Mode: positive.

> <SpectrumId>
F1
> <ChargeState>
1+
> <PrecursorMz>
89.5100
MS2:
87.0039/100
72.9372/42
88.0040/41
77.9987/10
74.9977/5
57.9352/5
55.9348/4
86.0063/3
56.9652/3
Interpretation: Unknown. Retention time: 7.8 min.

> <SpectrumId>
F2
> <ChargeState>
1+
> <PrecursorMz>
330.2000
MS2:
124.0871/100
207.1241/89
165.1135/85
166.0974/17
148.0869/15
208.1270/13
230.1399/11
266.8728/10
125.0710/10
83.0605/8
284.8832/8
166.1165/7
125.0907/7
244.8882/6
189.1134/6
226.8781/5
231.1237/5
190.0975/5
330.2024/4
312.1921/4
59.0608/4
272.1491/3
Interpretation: No confident match or formula. Retention time: 7.8 min.

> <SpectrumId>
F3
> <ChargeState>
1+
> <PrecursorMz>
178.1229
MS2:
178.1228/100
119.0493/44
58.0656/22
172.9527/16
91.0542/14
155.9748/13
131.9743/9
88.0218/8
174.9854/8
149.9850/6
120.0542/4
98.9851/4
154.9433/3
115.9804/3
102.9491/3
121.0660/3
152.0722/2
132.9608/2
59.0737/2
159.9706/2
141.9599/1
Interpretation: The ion is C11H16NO+. Confidence 0.99. Retention time: 8.6 min.
Chance of each structure for C11H16NO [M]+: (2-formylphenyl)methyl-trimethylazanium, C[N+](C)(C)Cc1ccccc1C=O: 0.30; (3-formylphenyl)methyl-trimethylazanium, C[N+](C)(C)Cc1cccc(C=O)c1: 0.27; trimethyl(phenacyl)azanium, C[N+](C)(C)CC(=O)c1ccccc1: 0.10; (4-formylphenyl)methyl-trimethylazanium, C[N+](C)(C)Cc1ccc(C=O)cc1: 0.08; none of these: 0.25

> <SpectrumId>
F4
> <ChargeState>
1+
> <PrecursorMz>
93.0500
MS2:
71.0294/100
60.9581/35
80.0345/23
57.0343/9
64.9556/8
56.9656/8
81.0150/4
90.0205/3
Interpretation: Unassigned. Retention time: 8.6 min.

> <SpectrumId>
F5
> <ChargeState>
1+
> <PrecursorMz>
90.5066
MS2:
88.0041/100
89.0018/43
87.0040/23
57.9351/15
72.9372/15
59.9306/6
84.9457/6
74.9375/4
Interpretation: Unknown. Retention time: 7.8 min.

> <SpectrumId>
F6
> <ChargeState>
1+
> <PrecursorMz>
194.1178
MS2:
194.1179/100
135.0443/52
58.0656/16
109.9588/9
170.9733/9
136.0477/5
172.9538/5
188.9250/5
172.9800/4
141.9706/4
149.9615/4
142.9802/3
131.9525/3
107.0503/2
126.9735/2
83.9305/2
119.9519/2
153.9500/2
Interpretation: The ion is C11H16NO2+. Confidence 0.99. Retention time: 8.7 min.
Chance of each structure: 4-[2-(methylamino)propyl]benzoic acid, CNC(C)Cc1ccc(C(=O)O)cc1 as [M+H]+: 0.06; 3,4-Methylenedioxy-N-methylamphetamine (MDMA), CNC(C)Cc1ccc2c(c1)OCO2 as [M+H]+: 0.06; (4-carboxyphenyl)methyl-trimethylazanium, C[N+](C)(C)Cc1ccc(C(=O)O)cc1 as [M]+: 0.05; none of these: 0.83

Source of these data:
Sample origin: Mus musculus
MS platform: Q Exactive
Preparation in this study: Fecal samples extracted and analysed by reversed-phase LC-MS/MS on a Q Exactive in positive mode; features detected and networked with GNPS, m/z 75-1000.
Sample: genotype: Ldlr knockout; treatment: air (control); time: age 14 weeks; material: feces; health: healthy; method: RPLC positive mode Q Exactive; medium: high-fat diet
Data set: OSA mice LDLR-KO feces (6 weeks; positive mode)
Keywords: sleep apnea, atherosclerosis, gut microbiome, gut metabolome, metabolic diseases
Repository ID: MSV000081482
